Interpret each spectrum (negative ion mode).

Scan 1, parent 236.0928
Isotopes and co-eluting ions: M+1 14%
74.0242:999[C2H4NO2- (C10H10O2 lost)] 118.0512:186[C4H8NO3- (C8H6O lost)] 92.0852:150 236.0949:122[C12H14NO4- (precursor)] 192.0660:85[C10H10NO3- (C2H4O lost)] 91.9786:71
Identity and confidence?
Likely formula C12H15NO4 ([M-H]-, ion C12H14NO4-). Class: Carboxylic acids and derivatives. Retention 8.4 min. Energy setting: 40.
Candidates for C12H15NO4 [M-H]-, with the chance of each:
0.29 phenylacetylthreonine, CC(O)C(NC(=O)Cc1ccccc1)C(=O)O
0.07 2-[[2-[3-(methoxymethyl)phenyl]acetyl]amino]acetic acid, COCc1cccc(CC(=O)NCC(=O)O)c1
0.64 not listed

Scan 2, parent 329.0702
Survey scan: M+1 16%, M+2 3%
135.0453:999[C8H7O2- (C6H10O5S lost)] 79.9571:739 215.0019:669[C8H7O5S- (C6H10O2 lost)] 329.0687:661[C14H17O7S- (precursor)] 205.1233:406[C13H17O2- (CO5S lost)] 92.0832:152 308.9528:137 202.7819:114 55.9430:109
Identity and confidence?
Formula only (level 4): C14H18O7S, [M-H]-. Retention 9.6 min. Energy setting: 40.

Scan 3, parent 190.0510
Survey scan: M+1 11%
146.0610:999[C9H8NO- (CO2 lost)] 102.9486:767 131.0379:283[C8H5NO-•] 144.0462:243[C9H6NO- (CH2O2 lost)] 58.9583:231 87.9250:147 146.9393:114 190.0511:110[C10H8NO3- (precursor)] 128.0510:74[C9H6N- (CH2O3 lost)]
What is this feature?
Ion formula C10H8NO3-; adduct and structure open. Class: Indoles and derivatives. Retention 8.5 min. Energy setting: 40.

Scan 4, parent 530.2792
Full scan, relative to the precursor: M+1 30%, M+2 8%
530.2787:999[C26H44NO8S- (precursor)] 124.0078:215[C2H6NO3S-] 79.9570:189 106.9808:86[C2H3O3S-] 80.9646:28[HO3S-] 396.9076:24 473.8260:22 161.0778:21
Best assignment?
Likely formula C26H45NO8S ([M-H]-, ion C26H44NO8S-). Class: Steroids and steroid derivatives. Retention 9.3 min. Energy setting: 40.
Candidates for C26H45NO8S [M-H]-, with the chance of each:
0.11 CC(CCC(=O)NCCS(=O)(=O)O)C1CCC2C3C(O)CC4C(O)C(O)CCC4(C)C3CC(O)C12C
0.04 CC(CC(O)C(=O)NCCS(=O)(=O)O)C1CC(O)C2C3C(O)CC4CC(O)CCC4(C)C3CCC12C
0.03 CC(CCC(=O)NCCS(=O)(=O)O)C1CCC2(O)C3C(O)CC4CC(O)CC(O)C4(C)C3CCC12C
0.03 CC(CCC(=O)NCCS(=O)(=O)O)C1CCC2C3C(O)C(O)C4CC(O)CCC4(C)C3CC(O)C12C (in silico)
0.79 not listed

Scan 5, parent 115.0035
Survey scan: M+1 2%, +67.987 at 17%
71.0133:999[C3H3O2- (CO2 lost)] 68.9952:198 115.0035:64[C4H3O4- (precursor)] 92.0852:53 86.0775:42 69.9984:40 102.9892:39
Best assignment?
Ion formula C4H3O4-; adduct and structure open. Retention 8.5 min. Energy setting: 40.

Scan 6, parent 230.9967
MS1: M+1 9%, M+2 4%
151.0401:999[C8H7O3- (SO3 lost)] 136.0168:214[C7H4O3-•] 92.0265:103[C6H4O-•] 230.9970:84[C8H7O6S- (precursor)]
Best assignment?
Ion formula C8H7O6S-; adduct and structure open. Retention 8.8 min. Energy setting: 40.

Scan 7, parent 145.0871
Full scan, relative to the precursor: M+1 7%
99.0814:999[C6H11O- (CH2O2 lost)] 145.0872:669[C7H13O3- (precursor)]
Identity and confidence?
Ion formula C7H13O3-; adduct and structure open. Retention 9.1 min. Energy setting: 40.

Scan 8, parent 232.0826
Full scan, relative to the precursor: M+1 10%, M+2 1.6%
71.0134:999[C3H3O2- (C6H11NO4 lost)] 115.0038:765[C4H3O4- (C5H11NO2 lost)] 114.0196:601[C4H4NO3- (C5H10O3 lost)] 158.0099:472[C5H4NO5- (C4H10O lost)] 72.0086:79[C2H2NO2- (C7H12O4 lost)] 70.0294:66[C3H4NO- (C6H10O5 lost)] 60.0085:61[CH2NO2- (C8H12O4 lost)] 232.0842:47[C9H14NO6- (precursor)]
What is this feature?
Likely formula C9H15NO6 ([M-H]-, ion C9H14NO6-). Class: Carboxylic acids and derivatives. Retention 8.5 min. Energy setting: 40.
Candidates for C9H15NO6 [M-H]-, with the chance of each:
0.39 Nalpha-(tert-butoxycarbonyl)-l-aspartic acid, CC(C)(C)OC(=O)NC(CC(=O)O)C(=O)O
0.61 not listed

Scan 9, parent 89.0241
89.0240:999[C3H5O3- (precursor)] 60.9925:803[CHO3- (C2H4 lost)] 59.0132:196[C2H3O2- (CH2O lost)] 71.0135:35[C3H3O2- (H2O lost)]
What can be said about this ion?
Likely formula C3H6O3 ([M-H]-, ion C3H5O3-). Retention 8.9 min. Energy setting: 40.
Candidates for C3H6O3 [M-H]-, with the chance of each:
0.18 Lactic acid, CC(O)C(=O)O
0.14 Dihydroxyacetone, O=C(CO)CO
0.09 oxetane-2,2-diol, OC1(O)CCO1
0.07 3-hydroxypropionic acid, O=C(O)CCO
0.06 prop-2-ene-1,1,1-triol, C=CC(O)(O)O
0.46 not listed

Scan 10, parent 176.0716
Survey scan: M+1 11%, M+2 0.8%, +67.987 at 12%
176.0718:999[C10H10NO2- (precursor)] 132.0816:82[C9H10N- (CO2 lost)] 130.0663:74[C9H8N- (CH2O2 lost)] 118.9660:49 146.9616:44 147.9647:13 128.0510:11[C9H6N- (CH4O2 lost)] 78.9589:9
Which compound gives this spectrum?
Ion formula C10H10NO2-; adduct and structure open. Retention 9.1 min. Energy setting: 40.

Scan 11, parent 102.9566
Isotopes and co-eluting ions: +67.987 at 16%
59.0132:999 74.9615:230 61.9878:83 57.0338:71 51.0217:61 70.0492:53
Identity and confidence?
No annotation. Retention 9.2 min. Energy setting: 40.

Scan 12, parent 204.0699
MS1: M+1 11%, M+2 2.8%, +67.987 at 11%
75.0270:999[C3H7S- (C5H7NO3 lost)] 84.0452:209[C4H6NO- (C4H8O2S lost)] 123.0460:140[C7H7O2- (CH7NOS lost)] 158.9516:34 124.0483:31
Identity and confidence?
Ion formula C8H14NO3S-; adduct and structure open. Class: Carboxylic acids and derivatives. Retention 8.5 min. Energy setting: 40.

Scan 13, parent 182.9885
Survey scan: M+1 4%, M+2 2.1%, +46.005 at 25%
68.9952:999[CF3- (C2HF3O2 lost)] 112.9856:857[C2F3O2- (CHF3 lost)] 94.9169:137 182.9887:38[C3HF6O2- (precursor)] 154.9516:37
Annotation?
Ion formula C3HF6O2-; adduct and structure open. Class: Organooxygen compounds. Retention 9.5 min. Energy setting: 40.

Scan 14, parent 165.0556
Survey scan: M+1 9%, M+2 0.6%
147.0453:999[C9H7O2- (H2O lost)] 119.0503:489[C8H7O- (CH2O2 lost)] 72.9927:462[C2HO3- (C7H8 lost)] 165.0557:404[C9H9O3- (precursor)] 136.9324:258 96.9697:96 108.9374:77 78.9586:71 91.0554:45[C7H7- (C2H2O3 lost)]
Annotation?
[M-H]- of 3-phenyllactic acid (C9H10O3); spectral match. O=C(O)C(O)Cc1ccccc1. Class: Phenylpropanoids and polyketides > Phenylpropanoic acids. Retention 8.7 min. Energy setting: 40.

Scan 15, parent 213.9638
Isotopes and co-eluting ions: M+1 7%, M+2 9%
134.0074:999[C7H4NS- (SO3 lost)] 213.9645:306[C7H4NO3S2- (precursor)] 92.0857:133 150.0015:69[C7H4NOS- (O2S lost)] 57.9749:52[CNS- (C6H4O3S lost)] 92.0814:46 86.0398:44 110.0755:43 79.9573:42 119.1295:36
What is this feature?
Likely formula C7H5NO3S2 ([M-H]-, ion C7H4NO3S2-). Retention 8.4 min. Energy setting: 40.
Candidates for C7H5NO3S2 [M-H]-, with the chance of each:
0.48 2-Benzothiazolesulfonic acid, O=S(=O)(O)c1nc2ccccc2s1
0.52 not listed

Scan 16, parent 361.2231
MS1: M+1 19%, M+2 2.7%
361.2237:999[C18H33O7- (precursor)] 201.1136:384[C10H17O4- (C8H16O3 lost)] 83.0497:146[C5H7O-] 171.1029:143[C9H15O3- (C9H18O4 lost)] 87.0445:129[C4H7O2-] 73.0289:106[C3H5O2-] 57.0338:81[C3H5O-] 273.1705:73[C14H25O5- (C4H8O2 lost)] 127.1129:72[C8H15O-] 343.2119:62[C18H31O6- (H2O lost)] 71.0498:61[C4H7O-] 101.0605:34[C5H9O2-] 199.1334:33[C11H19O3- (C7H14O4 lost)] 125.0974:31[C8H13O-]
Best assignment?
Likely formula C18H34O7 ([M-H]-, ion C18H33O7-). Class: Fatty Acyls. Retention 8.7 min. Energy setting: 40.

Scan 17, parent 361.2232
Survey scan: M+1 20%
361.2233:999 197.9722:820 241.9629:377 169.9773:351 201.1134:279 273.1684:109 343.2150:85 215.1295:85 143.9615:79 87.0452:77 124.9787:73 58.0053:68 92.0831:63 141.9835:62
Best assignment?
Unassigned. Retention 8.5 min. Energy setting: 40.

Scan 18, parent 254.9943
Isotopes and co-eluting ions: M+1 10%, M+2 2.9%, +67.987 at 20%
107.0501:999[C7H7O- (CHNaO5S lost)] 187.0074:678[C7H7O4S- (CHNaO2 lost)] 79.9569:289 80.9648:46[HO3S- (C8H7NaO3 lost)]
Identity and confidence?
Likely formula C7H8O4S ([M-H+HCOONa]-, ion C8H8NaO6S-). This ion alone may not settle the call. Retention 8.7 min. Energy setting: 40.

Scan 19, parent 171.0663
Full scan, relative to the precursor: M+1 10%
127.0766:999[C7H11O2- (CO2 lost)] 126.8813:496 171.0667:80[C8H11O4- (precursor)] 68.9952:65 76.9573:57 102.9566:40 103.0404:31
Identity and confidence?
Likely formula C8H12O4 ([M-H]-, ion C8H11O4-). Retention 8.8 min. Energy setting: 40.
Candidates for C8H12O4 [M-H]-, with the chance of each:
0.20 1,4-Cyclohexanedicarboxylic acid, O=C(O)C1CCC(C(=O)O)CC1
0.07 cyclohexane-1,1-dicarboxylic acid, O=C(O)C1(C(=O)O)CCCCC1
0.06 1,2-Cyclohexanedicarboxylic acid, O=C(O)C1CCCCC1C(=O)O
0.05 1,3-Cyclohexanedicarboxylic acid, O=C(O)C1CCCC(C(=O)O)C1
0.62 not listed

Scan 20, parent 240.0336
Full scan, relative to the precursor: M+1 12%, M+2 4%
96.9599:999[HO4S- (C10H9N lost)] 240.0333:70[C10H10NO4S- (precursor)]
Identity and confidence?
Likely formula C10H11NO4S ([M-H]-, ion C10H10NO4S-). Class: Indoles and derivatives. Retention 9.2 min. Energy setting: 40.
Candidates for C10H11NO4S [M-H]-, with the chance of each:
0.11 O=S(=O)(O)OCCc1c[nH]c2ccccc12 (in silico)
0.05 O=S(=O)(O)OCCc1cc2ccccc2[nH]1 (in silico)
0.84 not listed

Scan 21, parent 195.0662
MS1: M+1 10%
109.0661:999[C7H9O- (C3H2O3 lost)] 195.0656:897[C10H11O4- (precursor)] 92.0852:824 151.0762:711[C9H11O2- (CO2 lost)] 130.9937:684 71.0135:665[C3H3O2- (C7H8O2 lost)] 124.0686:460 57.0340:453[C3H5O- (C7H6O3 lost)]
What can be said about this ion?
Ion formula C10H11O4-; adduct and structure open. Retention 8.5 min. Energy setting: 40.
Candidates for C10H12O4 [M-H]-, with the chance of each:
0.20 Divaric acid, CCCc1cc(O)cc(O)c1C(=O)O
0.06 Ustethylinic acid, CCc1cc(O)c(C)c(O)c1C(=O)O
0.74 not listed

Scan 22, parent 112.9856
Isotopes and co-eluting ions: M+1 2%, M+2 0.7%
68.9952:999[CF3- (CO2 lost)] 112.9856:43[C2F3O2- (precursor)]
Best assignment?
Ion formula C2F3O2-; adduct and structure open. Class: Carboxylic acids and derivatives. May be an in-source fragment. Retention 8.8 min. Energy setting: 40.

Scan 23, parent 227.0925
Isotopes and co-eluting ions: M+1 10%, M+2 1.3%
139.1131:999[C9H15O- (C2O4 lost)] 130.9837:385 78.9588:357 136.9318:89 102.9888:84 183.1029:70[C10H15O3- (CO2 lost)]
Annotation?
Likely formula C11H16O5 ([M-H]-, ion C11H15O5-). Retention 9.5 min. Energy setting: 40.

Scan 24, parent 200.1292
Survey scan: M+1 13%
116.0717:999[C5H10NO2- (C5H8O lost)] 200.1298:303[C10H18NO3- (precursor)] 110.9695:122 92.0865:85
Identity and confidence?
Likely formula C10H19NO3 ([M-H]-, ion C10H18NO3-). Class: Carboxylic acids and derivatives. Retention 9.2 min. Energy setting: 40.

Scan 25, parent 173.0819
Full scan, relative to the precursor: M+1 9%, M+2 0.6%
111.0815:999[C7H11O- (CH2O3 lost)] 173.0816:374[C8H13O4- (precursor)] 83.0499:155[C5H7O- (C3H6O3 lost)] 129.0923:59[C7H13O2- (CO2 lost)] 57.0338:57[C3H5O- (C5H8O3 lost)] 109.0657:54[C7H9O- (CH2O2 + H2O lost)] 128.8781:30
What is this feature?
Neutral formula C8H14O4 ([M-H]-); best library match Suberic acid, SMILES O=C(O)CCCCCCC(=O)O. Shorthand FA 8:1;O2. Compound class: Fatty Acyls. Retention 8.6 min. Energy setting: 40.

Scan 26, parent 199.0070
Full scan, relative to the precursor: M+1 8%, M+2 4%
119.0503:999[C8H7O- (SO3 lost)] 199.0077:130[C8H7O4S- (precursor)] 79.9569:50
What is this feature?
Likely formula C8H8O4S ([M-H]-, ion C8H7O4S-). Class: Organic sulfuric acids and derivatives. Retention 9.4 min. Energy setting: 40.
Candidates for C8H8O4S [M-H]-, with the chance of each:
0.19 (3-ethenylphenyl)oxidanesulfonic acid, C=Cc1cccc(OS(=O)(=O)O)c1
0.09 4-vinylphenol sulfate, C=Cc1ccc(OS(=O)(=O)O)cc1
0.04 2-phenylethenyl hydrogen sulfate, O=S(=O)(O)OC=Cc1ccccc1
0.68 not listed

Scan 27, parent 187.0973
107.0501:999[C7H7O- (C2H8O3 lost)] 79.9568:228 108.0535:45 80.9647:36
What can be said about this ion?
Likely formula C9H16O4 ([M-H]-, ion C9H15O4-). Retention 8.7 min. Energy setting: 40.
Candidates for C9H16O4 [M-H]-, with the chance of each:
0.09 3,4-dimethylheptanedioic acid, CC(CCC(=O)O)C(C)CC(=O)O
0.05 Azelaic acid, O=C(O)CCCCCCCC(=O)O
0.86 not listed

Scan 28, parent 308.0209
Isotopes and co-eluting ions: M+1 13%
96.9599:999[HO4S-] 118.9421:188 240.0330:102[C10H10NO4S- (CHNaO2 lost)] 92.0817:93 92.0873:80 262.0175:58 298.2545:54 53.9778:50 129.8295:49
What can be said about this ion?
Ion formula C11H11NNaO6S-; adduct and structure open. Class: Indoles and derivatives. This ion alone may not settle the call. Retention 9.2 min. Energy setting: 40.

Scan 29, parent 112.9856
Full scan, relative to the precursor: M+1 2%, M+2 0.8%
68.9952:999[CF3- (CO2 lost)] 112.9858:34[C2F3O2- (precursor)]
What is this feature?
Ion formula C2F3O2-; adduct and structure open. Class: Carboxylic acids and derivatives. May be an in-source fragment. Retention 9.5 min. Energy setting: 40.

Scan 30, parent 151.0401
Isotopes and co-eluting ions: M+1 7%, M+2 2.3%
107.0501:999[C7H7O- (CO2 lost)]
Annotation?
Likely formula C8H8O3 ([M-H]-, ion C8H7O3-). Retention 8.6 min. Energy setting: 40.
Candidates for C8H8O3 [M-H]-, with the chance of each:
0.19 4-hydroxyphenylacetic acid, O=C(O)Cc1ccc(O)cc1
0.03 Mandelic acid, O=C(O)C(O)c1ccccc1
0.78 not listed

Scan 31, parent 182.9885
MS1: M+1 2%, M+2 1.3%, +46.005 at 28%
68.9952:999[CF3- (C2HF3O2 lost)] 112.9858:698[C2F3O2- (CHF3 lost)] 94.9166:117 92.0852:33
What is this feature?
Ion formula C3HF6O2-; adduct and structure open. Class: Organooxygen compounds. Retention 8.8 min. Energy setting: 40.

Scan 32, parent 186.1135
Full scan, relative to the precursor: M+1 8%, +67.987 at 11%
144.1034:999[C7H14NO2- (C2H2O lost)] 107.0500:474[C7H7O- (C2H9NO2 lost)] 186.1134:88[C9H16NO3- (precursor)] 125.0981:74[C8H13O- (CH3NO2 lost)] 67.9509:66 135.9285:64 79.9568:64
Which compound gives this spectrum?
Likely formula C9H17NO3 ([M-H]-, ion C9H16NO3-). Class: Carboxylic acids and derivatives. Retention 9.1 min. Energy setting: 40.
Candidates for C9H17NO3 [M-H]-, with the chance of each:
0.20 2-acetamidoheptanoic acid, CCCCCC(NC(C)=O)C(=O)O
0.07 2-acetamido-5-methylhexanoic acid, CC(=O)NC(CCC(C)C)C(=O)O
0.73 not listed

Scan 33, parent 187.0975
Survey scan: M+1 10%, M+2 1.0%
125.0974:999[C8H13O- (CH2O3 lost)] 187.0976:484[C9H15O4- (precursor)] 97.0659:173[C6H9O- (C3H6O3 lost)] 123.0818:83[C8H11O- (CH2O2 + H2O lost)] 57.0339:47[C3H5O- (C6H10O3 lost)]
Which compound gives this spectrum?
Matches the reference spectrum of Azelaic acid. Formula C9H16O4, ion [M-H]-, structure O=C(O)CCCCCCCC(=O)O. In shorthand, FA 9:1;O2. (Lipids and lipid-like molecules / Fatty Acyls). Retention 9.2 min. Energy setting: 40.

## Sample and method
Sample origin: Canis lupus familiaris
MS platform: Thermo Q Exactive Orbitrap
Material: serum
Sample: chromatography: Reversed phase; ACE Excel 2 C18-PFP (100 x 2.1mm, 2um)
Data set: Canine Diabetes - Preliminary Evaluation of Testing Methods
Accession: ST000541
